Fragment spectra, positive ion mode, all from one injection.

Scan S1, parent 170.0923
[83.0603,8] C4H7N2+ loss of C3H5NO2;[96.0679,6];[97.0759,4] C5H9N2+ loss of C2H3NO2;[109.0759,19] C6H9N2+ loss of CH3NO2;[124.0869,100] C6H10N3+ loss of CH2O2;[125.0904,3];[170.0921,23] C7H12N3O2+ precursor
Annotation: Level 2: 1-Methyl-L-histidine | C7H11N3O2 | [M+H]+ | Cn1cnc(CC(N)C(=O)O)c1 Alternative with the same formula: 3-methylhistidine (Cn1cncc1CC(N)C(=O)O).

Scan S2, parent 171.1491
[55.0546,12] C4H7+;[58.0654,100] C3H8N+;[59.0493,4] C3H7O+;[69.9279,3];[69.9551,2];[72.0444,20] C3H6NO+ loss of C6H13N;[79.0541,2];[81.0574,5];[82.0650,4] C5H8N+ loss of C4H11NO;[82.9419,3];[83.0856,4];[89.0710,11] C3H9N2O+ loss of C6H10;[96.0809,13] C6H10N+ loss of C3H9NO;[116.9660,6];[118.9629,11];[122.0960,4] C8H12N+ loss of CH7NO;[153.1392,4] C9H17N2+ loss of H2O;[154.1225,12] C9H16NO+ loss of NH3;[171.1491,59] C9H19N2O+ precursor
Annotation: Likely formula C9H18N2O ([M+H]+, ion C9H19N2O+).

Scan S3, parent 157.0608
[53.9393,2];[65.9393,2];[78.9970,2];[82.0526,10];[82.9418,4];[83.0603,13] C4H7N2+ loss of C2H2O3;[97.0073,4];[102.0912,3];[106.9918,6];[111.0553,100] C5H7N2O+ loss of CH2O2;[114.9705,2];[116.9661,3];[118.9629,7];[125.0025,9];[128.9866,8];[129.9857,3];[130.9820,5];[132.9788,7];[133.9501,3];[144.9972,3];[146.9937,12];[157.0606,35] C6H9N2O3+ precursor
Annotation: Likely formula C6H8N2O3 ([M+H]+, ion C6H9N2O3+).
Possible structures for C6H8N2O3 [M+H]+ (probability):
  O=C(O)C(O)Cc1c[nH]cn1 (46%)
  not listed (54%)

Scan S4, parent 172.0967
[58.0654,3] C3H8N+;[69.0336,19] C4H5O+;[98.0964,5] C6H12N+ loss of C2H2O3;[126.0913,100] C7H12NO+ loss of CH2O2
Annotation: Levetiracetam acid, C8H13NO3, [M+H]+, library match (level 2). SMILES CCC(C(=O)O)N1CCCC1=O Regioisomers cannot be ruled out by MS2.

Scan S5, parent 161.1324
[55.0545,7] C4H7+;[67.0543,29] C5H7+ loss of C7H10;[69.0699,9] C5H9+ loss of C7H8;[78.9498,21];[79.0544,37] C6H7+ loss of C6H10;[79.9488,21];[81.0699,41] C6H9+ loss of C6H8;[91.0543,87] C7H7+ loss of C5H10;[93.0698,39] C7H9+ loss of C5H8;[95.0490,10];[95.0855,13] C7H11+ loss of C5H6;[96.9604,4];[105.0448,6];[105.0699,100] C8H9+ loss of C4H8;[107.0852,6] C8H11+ loss of C4H6;[111.9677,3];[114.9712,23];[115.9700,23];[117.0697,14] C9H9+ loss of C3H8;[119.0855,87] C9H11+ loss of C3H6;[128.0621,3];[131.0858,4];[133.0646,11];[133.1011,44] C10H13+ loss of C2H4;[137.9870,19];[138.9863,23];[143.0858,5];[161.1325,86] C12H17+ precursor
Annotation: Composition C12H17+; not identified further.

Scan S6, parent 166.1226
[67.0545,6] C5H7+ loss of C5H9NO;[71.0494,6] C4H7O+ loss of C6H9N;[78.9498,21];[79.0543,18] C6H7+ loss of C4H9NO;[81.0574,2];[81.0700,12] C6H9+ loss of C4H7NO;[91.0544,5] C7H7+ loss of C3H9NO;[93.0700,5] C7H9+ loss of C3H7NO;[95.0492,4] C6H7O+ loss of C4H9N;[96.9602,3];[97.9595,2];[99.0441,3];[105.0699,3] C8H9+ loss of C2H7NO;[107.0858,10] C8H11+ loss of C2H5NO;[109.0524,50] C6H7NO+•;[109.0648,45] C7H9O+ loss of C3H7N;[114.9709,25];[115.9637,1];[116.9654,3];[121.1011,8] C9H13+ loss of CH3NO;[122.0603,1];[125.0961,5] C8H13O+ loss of C2H3N;[131.0850,2];[137.9872,7];[138.9858,5];[142.9663,7];[149.0965,5] C10H13O+ loss of NH3;[166.1228,100] C10H16NO+ precursor
Annotation: Composition C10H16NO+; not identified further.

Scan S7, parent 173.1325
[55.0546,16] C4H7+;[67.0544,11] C5H7+;[72.9372,3];[76.0216,3];[79.0542,13] C6H7+ loss of C7H10;[81.0700,10] C6H9+ loss of C7H8;[83.0493,10];[90.9032,25];[91.0543,39] C7H7+ loss of C6H10;[93.0698,9] C7H9+ loss of C6H8;[101.0599,9];[105.0700,18] C8H9+ loss of C5H8;[111.0442,9];[115.0538,5] C9H7+ loss of C4H10;[116.0625,3];[117.0700,25] C9H9+ loss of C4H8;[119.0854,13] C9H11+ loss of C4H6;[128.0617,3];[129.0697,12] C10H9+ loss of C3H8;[130.0768,4];[131.0857,69] C10H11+ loss of C3H6;[131.9294,3];[143.0851,3] C11H11+ loss of C2H6;[145.1012,74] C11H13+ loss of C2H4;[149.9405,12];[155.0704,5];[171.1170,3];[173.1325,100] C13H17+ precursor
Annotation: Composition C13H17+; not identified further.
Possible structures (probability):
  1,1,6-Trimethyl-1,2-dihydronaphthalene, Cc1ccc2c(c1)C=CCC2(C)C as [M+H]+ (19%)
  4,6,7-trimethyl-1,2,3,4-tetrahydronaphthalen-1-ol, Cc1cc2c(cc1C)C(O)CCC2C as [M+H-H2O]+ (9%)
  2,2,4,7-tetramethyl-1,3-dihydroinden-1-ol, Cc1ccc(C)c2c1CC(C)(C)C2O as [M+H-H2O]+ (5%)
  not listed (67%)

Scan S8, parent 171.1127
[69.0336,13] C4H5O+;[98.0963,4] C6H12N+ loss of C2H3NO2;[126.0912,100] C7H12NO+ loss of CH3NO;[154.0862,5] C8H12NO2+ loss of NH3
Annotation: Level 2: Levetiracetam | C8H14N2O2 | [M+H]+ | CCC(C(N)=O)N1CCCC1=O.

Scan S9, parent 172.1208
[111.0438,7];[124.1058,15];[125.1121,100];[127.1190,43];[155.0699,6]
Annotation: Not annotated.

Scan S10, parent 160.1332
[55.0545,41] C4H7+;[55.9347,2];[58.0653,3] C3H8N+;[59.0494,12] C3H7O+;[60.0810,57] C3H10N+;[72.9370,1];[75.0259,4];[83.0490,20] C5H7O+ loss of C3H11NO;[93.0366,5];[101.0596,65] C5H9O2+ loss of C3H9N;[113.9633,1];[119.0523,2];[133.0646,2];[160.1330,100] C8H18NO2+ precursor
Annotation: Composition C8H18NO2+; not identified further.

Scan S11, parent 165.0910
[67.0544,23] C5H7+ loss of C5H6O2;[70.0467,5];[78.9497,15];[79.0542,4];[80.9452,9];[81.0701,7] C6H9+ loss of C4H4O2;[82.9418,14];[91.0543,6] C7H7+ loss of C3H6O2;[93.0697,4];[95.0491,6] C6H7O+ loss of C4H6O;[96.9603,5];[100.9524,5];[107.0492,22] C7H7O+ loss of C3H6O;[109.1012,66] C8H13+ loss of C2O2;[114.9709,32];[115.9641,17];[116.9651,7];[118.9631,15];[119.0855,9] C9H11+ loss of CH2O2;[123.0803,5] C8H11O+ loss of C2H2O;[132.9610,7];[137.0961,100] C9H13O+ loss of CO;[137.9869,26];[139.9821,13];[141.9789,38];[142.9665,26];[147.0796,4];[165.0914,24] C10H13O2+ precursor
Annotation: Composition C10H13O2+; not identified further.
Possible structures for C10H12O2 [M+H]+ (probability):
  CC1=C2CCC(C)C=C2OC1=O (25%)
  3-ethenyl-2,3,3a,4,6,6a-hexahydropentalene-1,5-dione, C=CC1CC(=O)C2CC(=O)CC12 (10%)
  3-methylbicyclo[2.2.1]hept-2-ene-1,2-dicarbaldehyde, CC1=C(C=O)C2(C=O)CCC1C2 (8%)
  tricyclo[5.2.1.02,6]decane-8,9-dione, O=C1C(=O)C2CC1C1CCCC21 (6%)
  not listed (51%)

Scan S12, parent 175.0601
[55.0182,23] C3H3O+;[57.0338,44] C3H5O+;[69.9252,11];[73.0285,63] C3H5O2+;[75.0442,4];[91.0539,2];[98.9843,80];[101.0235,100] C4H5O3+ loss of C3H6O2;[105.0697,4]
Annotation: Composition C7H11O5+; not identified further.
Possible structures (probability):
  4-(3,3-dihydroxypropoxy)-4-oxobutanoic acid, O=C(O)CCC(=O)OCCC(O)O as [M+H-H2O]+ (15%)
  4-(2,3-dihydroxypropoxy)-4-oxobutanoic acid, O=C(O)CCC(=O)OCC(O)CO as [M+H-H2O]+ (12%)
  4-oxo-4-(2-oxopropoxy)butanoic acid, CC(=O)COC(=O)CCC(=O)O as [M+H]+ (4%)
  not listed (69%)

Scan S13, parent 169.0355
[55.0295,4] C2H3N2+;[69.0086,8] C2HN2O+;[69.9262,1];[70.0402,26];[80.9452,2];[96.0194,19] C3H2N3O+ loss of C2H3NO2;[97.0227,2];[98.0351,14] C3H4N3O+ loss of C2HNO2;[99.0195,1] C3H3N2O2+ loss of C2H2N2O;[99.0384,2];[116.9664,4];[124.0144,6] C4H2N3O2+ loss of CH3NO;[126.0301,17] C4H4N3O2+ loss of HNCO;[127.0339,3];[141.0410,49] C4H5N4O2+ loss of CO;[142.0453,9];[144.9616,1];[151.0254,2] C5H3N4O2+ loss of H2O;[152.0093,24];[153.0132,6];[169.0359,100] C5H5N4O3+ precursor
Annotation: [M+H]+, C5H4N4O3, O=c1[nH]c(=O)c2[nH]c(=O)[nH]c2[nH]1, Uric acid [level 2].

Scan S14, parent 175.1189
[60.0558,46];[70.0651,100] C4H8N+;[72.0807,6] C4H10N+;[84.0808,4];[112.0867,4] C5H10N3+ loss of CH5NO2;[116.0705,39] C5H10NO2+ from *CCCC(N)C(=O)O;[130.0974,17] C5H12N3O+ loss of CH3NO;[158.0919,8] C6H12N3O2+ loss of NH3;[175.1189,16] C6H15N4O2+ precursor
Annotation: Putatively Arginine (C6H14N4O2, [M+H]+): N=C(N)NCCCC(N)C(=O)O A positional isomer or stereoisomer could give the same spectrum.

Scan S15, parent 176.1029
[70.0652,49] C4H8N+;[113.0709,62] C5H9N2O+ loss of CH5NO2;[114.0550,11] C5H8NO2+ loss of CH6N2O;[115.0866,17] C5H11N2O+ loss of CH3NO2;[116.0707,11] C5H10NO2+ from *CCCC(N)C(=O)O;[141.0664,2] C6H9N2O2+ loss of H2O + NH3;[149.0237,3];[159.0764,100] C6H11N2O3+ loss of NH3;[176.1034,2] C6H14N3O3+ precursor
Annotation: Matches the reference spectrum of Citrulline. Formula C6H13N3O3, ion [M+H]+, structure NC(=O)NCCCC(N)C(=O)O.

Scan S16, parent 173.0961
[55.0181,7] C3H3O+;[55.0545,30] C4H7+;[59.0494,8] C3H7O+;[83.0489,18] C5H7O+ loss of C7H6;[90.9030,35];[91.0542,86] C7H7+ loss of C5H6O;[101.0594,13];[103.0543,9] C8H7+ loss of C4H6O;[105.0698,11] C8H9+ loss of C4H4O;[111.0436,33];[115.0540,25] C9H7+ loss of C3H6O;[117.0696,61] C9H9+ loss of C3H4O;[127.0749,4];[128.0616,14] C10H8+•;[129.0695,24] C10H9+ loss of C2H4O;[130.0779,6];[131.0492,4];[131.0856,100] C10H11+ loss of C2H2O;[143.0852,15] C11H11+ loss of CH2O;[144.0563,11] C10H8O+•;[145.0644,19] C10H9O+ loss of C2H4;[145.1013,56] C11H13+ loss of CO;[149.9400,9];[155.0594,10];[155.0718,10];[155.0853,23] C12H11+ loss of H2O;[158.0727,4];[173.0959,73] C12H13O+ precursor
Annotation: Composition C12H13O+; not identified further.

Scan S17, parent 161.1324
[67.0544,16] C5H7+ loss of C7H10;[69.0699,5] C5H9+ loss of C7H8;[70.9418,28];[72.9371,4];[79.0540,21] C6H7+ loss of C6H10;[79.9486,5];[81.0697,21] C6H9+ loss of C6H8;[88.9521,10];[91.0542,84] C7H7+ loss of C5H10;[93.0696,15] C7H9+ loss of C5H8;[95.0489,7];[95.0851,5] C7H11+ loss of C5H6;[97.9528,4];[103.0539,5] C8H7+ loss of C4H10;[105.0699,96] C8H9+ loss of C4H8;[111.9683,24];[114.9704,5];[115.9695,5];[117.0694,17] C9H9+ loss of C3H8;[119.0854,100] C9H11+ loss of C3H6;[128.0616,4];[129.9786,14];[131.0854,5] C10H11+ loss of C2H6;[133.0646,12];[133.1011,55] C10H13+ loss of C2H4;[137.9864,7];[138.9856,4];[161.1323,87] C12H17+ precursor
Annotation: Composition C12H17+; not identified further.

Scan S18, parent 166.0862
[120.0806,100] C8H10N+ loss of CH2O2;[131.0490,3] C9H7O+ loss of H2O + NH3;[166.0861,4] C9H12NO2+ precursor
Annotation: Level 2: Phenylalanine | C9H11NO2 | [M+H]+ | NC(Cc1ccccc1)C(=O)O.

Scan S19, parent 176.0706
[65.0388,3];[91.0541,3];[95.0489,3];[98.9842,6];[103.0541,25] C8H7+ loss of C2H3NO2;[130.0651,100] C9H8N+ loss of CH2O2
Annotation: Likely formula C10H9NO2 ([M+H]+, ion C10H10NO2+).

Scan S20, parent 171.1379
[55.0546,17] C4H7+;[61.0286,5] C2H5O2+;[67.0543,49] C5H7+;[69.0700,14] C5H9+;[69.9532,2];[71.0493,56] C4H7O+;[71.9293,2];[72.0444,12];[72.9372,2];[79.0541,5] C6H7+ loss of C4H12O2;[81.0699,9] C6H9+ loss of C4H10O2;[82.9420,4];[83.0855,13] C6H11+ loss of C4H8O2;[89.0709,20];[89.9398,3];[93.0698,19] C7H9+ loss of C3H10O2;[95.0855,100] C7H11+ loss of C3H8O2;[97.0647,6] C6H9O+ loss of C4H10O;[107.0854,11] C8H11+ loss of C2H8O2;[109.1011,15] C8H13+ loss of C2H6O2;[116.9660,2];[118.9626,10];[135.1170,8] C10H15+ loss of 2 H2O;[148.9771,7];[153.1276,10] C10H17O+ loss of H2O;[171.1368,4] C10H19O2+ precursor
Annotation: Composition C10H19O2+; not identified further.

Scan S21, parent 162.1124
[57.0336,7] C3H5O+;[58.0653,3];[60.0809,68] C3H10N+;[70.0530,4];[85.0282,80] C4H5O2+ loss of C3H11NO;[102.0911,46] C5H12NO+ loss of C2H4O2;[103.0387,100] C4H7O3+ loss of C3H9N;[162.1121,32] C7H16NO3+ precursor
Annotation: Composition C7H16NO3+; not identified further. Class: Organonitrogen compounds.

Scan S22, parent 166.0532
[56.0498,14] C3H6N+;[74.0238,100] C2H4NO2+ loss of C3H8OS;[102.0550,14] C4H8NO2+ from *CCC(N)C(=O)O;[142.9665,4];[149.0267,13] C5H9O3S+ loss of NH3;[166.0533,10] C5H12NO3S+ precursor
Annotation: Putatively Methionine sulfoxide (C5H11NO3S, [M+H]+): NC(CCS(C)=O)C(=O)O Stereochemistry is not determined.
